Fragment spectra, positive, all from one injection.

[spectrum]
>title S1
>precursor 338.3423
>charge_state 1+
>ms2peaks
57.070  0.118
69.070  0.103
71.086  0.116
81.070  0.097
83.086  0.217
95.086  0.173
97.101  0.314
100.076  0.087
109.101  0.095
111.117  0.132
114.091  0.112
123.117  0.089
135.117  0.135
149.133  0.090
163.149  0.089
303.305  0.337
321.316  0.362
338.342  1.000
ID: FA 22:1 amide, C22H43NO, [M+H]+ (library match).
Peak assignments: 338.342 C22H44NO+ (precursor); 321.316 C22H41O+ (NH3 lost); 303.305 C22H39+ (H2O + NH3 lost); 163.149 C12H19+; 149.133 C11H17+; 135.117 C10H15+; 123.117 C9H15+; 114.091 C6H12NO+; 111.117 C8H15+; 109.101 C8H13+; 100.076 C5H10NO+; 97.101 C7H13+; 95.086 C7H11+; 83.086 C6H11+; 81.070 C6H9+; 71.086 C5H11+; 69.070 C5H9+; 57.070 C4H9+

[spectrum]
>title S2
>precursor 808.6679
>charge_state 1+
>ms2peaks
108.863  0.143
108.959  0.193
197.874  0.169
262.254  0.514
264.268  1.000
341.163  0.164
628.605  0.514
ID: hexosylceramide; HexCer 42:3;O2; C48H89NO8; [M+H]+.
Peak assignments: 628.605 C42H78NO2+; 264.268 C18H34N+; 262.254 C18H32N+

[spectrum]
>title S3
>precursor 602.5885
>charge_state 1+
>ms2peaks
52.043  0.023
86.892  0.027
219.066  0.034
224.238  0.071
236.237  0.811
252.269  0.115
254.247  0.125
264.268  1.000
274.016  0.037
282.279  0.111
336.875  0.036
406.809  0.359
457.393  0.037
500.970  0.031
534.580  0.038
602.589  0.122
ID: Lipid: Cer 40:2;O2 (C40H77NO3, [M+H-H2O]+). Sum composition; the individual chains are not resolved.
Peak assignments: 602.589 C40H76NO2+ (precursor); 282.279 C18H36NO+; 264.268 C18H34N+; 254.247 C16H32NO+; 252.269 C17H34N+; 236.237 C16H30N+; 224.238 C15H30N+

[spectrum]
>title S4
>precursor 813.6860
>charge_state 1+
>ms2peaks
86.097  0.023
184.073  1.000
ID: Ion C47H94N2O6P+, likely [M+H]+ of C47H93N2O6P; structure open. Class: Sphingolipids.
Peak assignments: 184.073 C5H15NO4P+

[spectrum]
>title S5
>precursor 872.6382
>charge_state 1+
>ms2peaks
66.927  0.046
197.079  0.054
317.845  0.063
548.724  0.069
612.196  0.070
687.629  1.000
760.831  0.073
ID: Level 3: PS 42:2 | C48H90NO10P | [M+H]+. Only the total of carbons and double bonds is known.
Peak assignments: 687.629 C45H83O4+

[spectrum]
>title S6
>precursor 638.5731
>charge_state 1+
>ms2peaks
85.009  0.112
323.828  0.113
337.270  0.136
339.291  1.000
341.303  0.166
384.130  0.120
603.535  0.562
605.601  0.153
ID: Fragments are those of a diacylglycerol. Mass fits DG 18:1_18:1, C39H72O5, as [M+NH4]+.
Peak assignments: 603.535 C39H71O4+ (H2O + NH3 lost); 339.291 C21H39O3+

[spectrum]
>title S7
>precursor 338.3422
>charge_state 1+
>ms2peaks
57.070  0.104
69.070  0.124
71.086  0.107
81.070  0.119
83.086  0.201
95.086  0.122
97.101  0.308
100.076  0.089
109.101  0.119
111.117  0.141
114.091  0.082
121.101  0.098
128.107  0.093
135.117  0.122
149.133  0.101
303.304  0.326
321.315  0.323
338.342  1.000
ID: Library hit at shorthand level: FA 22:1 amide | C22H43NO | [M+H]+.
Peak assignments: 338.342 C22H44NO+ (precursor); 321.315 C22H41O+ (NH3 lost); 303.304 C22H39+ (H2O + NH3 lost); 149.133 C11H17+; 135.117 C10H15+; 128.107 C7H14NO+; 121.101 C9H13+; 114.091 C6H12NO+; 111.117 C8H15+; 109.101 C8H13+; 100.076 C5H10NO+; 97.101 C7H13+; 95.086 C7H11+; 83.086 C6H11+; 81.070 C6H9+; 71.086 C5H11+; 69.070 C5H9+; 57.070 C4H9+

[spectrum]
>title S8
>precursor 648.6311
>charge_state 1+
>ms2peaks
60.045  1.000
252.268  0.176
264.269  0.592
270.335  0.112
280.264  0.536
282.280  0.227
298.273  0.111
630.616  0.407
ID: Cer 18:1;O2/24:1, C42H81NO3, [M+H]+; ceramide by its class-specific fragments.
Peak assignments: 282.280 C18H36NO+; 280.264 C18H34NO+; 264.269 C18H34N+; 252.268 C17H34N+; 60.045 C2H6NO+

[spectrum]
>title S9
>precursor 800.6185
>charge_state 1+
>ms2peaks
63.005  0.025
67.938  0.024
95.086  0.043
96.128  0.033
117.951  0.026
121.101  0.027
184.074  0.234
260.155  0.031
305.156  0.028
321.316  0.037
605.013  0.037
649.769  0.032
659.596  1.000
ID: The ion is C45H87NO8P+. Class: Glycerophospholipids.
Peak assignments: 659.596 C43H79O4+; 184.074 C5H15NO4P+; 95.086 C7H11+

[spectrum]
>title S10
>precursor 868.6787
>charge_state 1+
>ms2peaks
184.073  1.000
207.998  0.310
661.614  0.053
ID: phosphatidylcholine; PC 42:3; C50H94NO8P; [M+H]+. Only the total of carbons and double bonds is known.
Peak assignments: 661.614 C43H81O4+; 184.073 C5H15NO4P+

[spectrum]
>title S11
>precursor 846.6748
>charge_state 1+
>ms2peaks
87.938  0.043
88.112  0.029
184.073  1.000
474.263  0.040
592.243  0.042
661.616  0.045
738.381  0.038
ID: Unassigned.

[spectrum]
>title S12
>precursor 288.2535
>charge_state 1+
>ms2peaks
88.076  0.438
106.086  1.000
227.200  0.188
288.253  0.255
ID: [M+H]+ of C16H33NO3: Lauryl diethanolamide, CCCCCCCCCCCC(=O)N(CCO)CCO, or an isomer much like it. Class: Fatty Acyls.
Peak assignments: 288.253 C16H34NO3+ (precursor); 227.200 C14H27O2+ (C2H7NO lost); 106.086 C4H12NO2+; 88.076 C4H10NO+
Possible structures for C16H33NO3 [M+H]+ (probability): Lauryl diethanolamide, CCCCCCCCCCCC(=O)N(CCO)CCO, p=16%; something else, p=84%

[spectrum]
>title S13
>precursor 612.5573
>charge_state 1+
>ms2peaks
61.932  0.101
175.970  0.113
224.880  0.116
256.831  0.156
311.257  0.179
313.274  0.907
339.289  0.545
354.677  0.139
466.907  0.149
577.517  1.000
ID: [M+NH4]+ of DG 16:0_18:1, C37H70O5 (rule-based lipid annotation).
Peak assignments: 339.289 C21H39O3+; 313.274 C19H37O3+

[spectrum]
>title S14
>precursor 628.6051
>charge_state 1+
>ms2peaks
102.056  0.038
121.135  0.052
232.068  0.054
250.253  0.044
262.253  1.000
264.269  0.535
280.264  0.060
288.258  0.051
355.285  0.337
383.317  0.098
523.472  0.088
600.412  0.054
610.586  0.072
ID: Lipid: Cer 42:3;O2 (C42H79NO3, [M+H-H2O]+).
Peak assignments: 280.264 C18H34NO+; 264.269 C18H34N+; 262.253 C18H32N+; 250.253 C17H32N+

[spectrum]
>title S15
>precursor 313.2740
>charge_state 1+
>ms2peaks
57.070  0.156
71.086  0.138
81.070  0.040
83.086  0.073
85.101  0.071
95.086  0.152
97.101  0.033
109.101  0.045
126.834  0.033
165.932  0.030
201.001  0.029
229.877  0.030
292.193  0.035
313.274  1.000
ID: The ion is C19H37O3+. Class: Glycerolipids. May be an in-source fragment.
Peak assignments: 313.274 C19H37O3+ (precursor); 109.101 C8H13+; 97.101 C7H13+; 95.086 C7H11+; 85.101 C6H13+; 83.086 C6H11+; 81.070 C6H9+; 71.086 C5H11+; 57.070 C4H9+

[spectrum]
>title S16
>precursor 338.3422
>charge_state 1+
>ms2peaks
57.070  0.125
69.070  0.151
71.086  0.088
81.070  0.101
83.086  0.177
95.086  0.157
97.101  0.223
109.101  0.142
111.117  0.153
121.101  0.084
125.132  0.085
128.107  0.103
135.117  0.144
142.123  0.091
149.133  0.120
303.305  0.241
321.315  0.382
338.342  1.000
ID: Lipid FA 22:1 amide (C22H43NO, [M+H]+), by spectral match.
Peak assignments: 338.342 C22H44NO+ (precursor); 321.315 C22H41O+ (NH3 lost); 303.305 C22H39+ (H2O + NH3 lost); 149.133 C11H17+; 142.123 C8H16NO+; 135.117 C10H15+; 128.107 C7H14NO+; 125.132 C9H17+; 121.101 C9H13+; 111.117 C8H15+; 109.101 C8H13+; 97.101 C7H13+; 95.086 C7H11+; 83.086 C6H11+; 81.070 C6H9+; 71.086 C5H11+; 69.070 C5H9+; 57.070 C4H9+

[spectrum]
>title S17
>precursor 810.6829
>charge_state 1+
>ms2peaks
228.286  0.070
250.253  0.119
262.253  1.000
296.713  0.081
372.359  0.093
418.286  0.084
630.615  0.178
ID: The ion is C48H92NO8+. Class: Sphingolipids.
Peak assignments: 262.253 C18H32N+; 250.253 C17H32N+

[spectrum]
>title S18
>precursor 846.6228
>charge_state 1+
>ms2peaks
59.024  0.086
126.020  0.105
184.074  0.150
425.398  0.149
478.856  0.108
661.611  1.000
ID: PS 40:1, C46H88NO10P, [M+H]+; phosphatidylserine by its class-specific fragments.
Peak assignments: 425.398 C27H53O3+

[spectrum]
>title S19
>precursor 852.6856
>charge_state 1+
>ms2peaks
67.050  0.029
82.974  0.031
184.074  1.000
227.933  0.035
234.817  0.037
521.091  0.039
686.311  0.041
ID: Level 3: PC O-42:4 | C50H94NO7P | [M+H]+. Sum composition; the individual chains are not resolved.
Peak assignments: 184.074 C5H15NO4P+

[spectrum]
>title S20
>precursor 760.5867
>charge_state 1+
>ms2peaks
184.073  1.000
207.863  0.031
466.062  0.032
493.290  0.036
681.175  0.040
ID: Lipid: PC 34:1 (C42H82NO8P, [M+H]+).
Peak assignments: 184.073 C5H15NO4P+

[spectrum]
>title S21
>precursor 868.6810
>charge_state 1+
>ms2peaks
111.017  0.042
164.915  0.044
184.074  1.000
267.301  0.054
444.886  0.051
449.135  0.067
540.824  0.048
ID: Fragments are those of a phosphatidylcholine. Mass fits PC 42:3, C50H94NO8P, as [M+H]+.
Peak assignments: 184.074 C5H15NO4P+

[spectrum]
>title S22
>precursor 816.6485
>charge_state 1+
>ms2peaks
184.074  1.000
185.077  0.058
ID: Ion C46H91NO8P+, likely [M+H]+ of C46H90NO8P; structure open. Class: Glycerophospholipids.
Peak assignments: 184.074 C5H15NO4P+

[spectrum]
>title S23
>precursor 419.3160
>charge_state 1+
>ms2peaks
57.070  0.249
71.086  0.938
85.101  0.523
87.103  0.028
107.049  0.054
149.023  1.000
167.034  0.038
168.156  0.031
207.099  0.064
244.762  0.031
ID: Formula C26H42O4 ([M+H]+), rings plus double bonds: 6. No structure assigned.
Peak assignments: 149.023 C8H5O3+; 107.049 C7H7O+; 85.101 C6H13+; 71.086 C5H11+; 57.070 C4H9+

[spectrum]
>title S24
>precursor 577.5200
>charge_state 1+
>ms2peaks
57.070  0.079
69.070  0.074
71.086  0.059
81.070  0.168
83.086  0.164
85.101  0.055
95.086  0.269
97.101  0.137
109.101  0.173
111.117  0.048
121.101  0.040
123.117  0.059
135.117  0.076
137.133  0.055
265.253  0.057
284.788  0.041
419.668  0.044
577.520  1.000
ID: The ion is C37H69O4+. Class: Glycerolipids.
Peak assignments: 577.520 C37H69O4+ (precursor); 265.253 C18H33O+; 137.133 C10H17+; 135.117 C10H15+; 123.117 C9H15+; 121.101 C9H13+; 111.117 C8H15+; 109.101 C8H13+; 97.101 C7H13+; 95.086 C7H11+; 85.101 C6H13+; 83.086 C6H11+; 81.070 C6H9+; 71.086 C5H11+; 69.070 C5H9+; 57.070 C4H9+

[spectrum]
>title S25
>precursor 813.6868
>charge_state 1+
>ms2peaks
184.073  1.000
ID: SM 42:2;O2, C47H93N2O6P, [M+H]+; sphingomyelin by its class-specific fragments. Sum composition; the individual chains are not resolved.
Peak assignments: 184.073 C5H15NO4P+

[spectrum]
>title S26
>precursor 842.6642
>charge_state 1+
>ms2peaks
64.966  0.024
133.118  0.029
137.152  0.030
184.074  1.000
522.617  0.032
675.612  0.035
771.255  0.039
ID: PC 40:2, C48H92NO8P, [M+H]+; phosphatidylcholine by its class-specific fragments.
Peak assignments: 184.074 C5H15NO4P+

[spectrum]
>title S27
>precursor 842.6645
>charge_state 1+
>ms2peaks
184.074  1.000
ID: Ion C48H93NO8P+, likely [M+H]+ of C48H92NO8P; structure open. Class: Glycerophospholipids.
Peak assignments: 184.074 C5H15NO4P+

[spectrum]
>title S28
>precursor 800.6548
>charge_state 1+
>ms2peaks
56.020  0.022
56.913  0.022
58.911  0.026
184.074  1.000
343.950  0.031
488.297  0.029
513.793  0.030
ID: Level 3: PC O-38:2 | C46H90NO7P | [M+H]+. Only the total of carbons and double bonds is known.
Peak assignments: 184.074 C5H15NO4P+

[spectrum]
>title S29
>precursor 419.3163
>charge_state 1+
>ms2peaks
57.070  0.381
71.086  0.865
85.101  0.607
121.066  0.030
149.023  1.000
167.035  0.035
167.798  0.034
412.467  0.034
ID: Formula C26H42O4 ([M+H]+), rings plus double bonds: 6. No structure assigned.
Peak assignments: 149.023 C8H5O3+; 85.101 C6H13+; 71.086 C5H11+; 57.070 C4H9+

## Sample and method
Species: Homo sapiens
MS platform: Thermo Q Exactive Orbitrap
Run details: strain: 22Rv1; extract: butanol-methanol 1:1; material: prostate cancer cells; genotype: THEM6 knockout 1 (CRISPR); chromatography: Reversed phase; Acquity CSH C18 (100 x 2.1mm, 1.7um); condition: 22rv1_T6_KO1
Data set: THEM6-mediated lipid remodelling sustains stress resistance in cancer (Part 2)
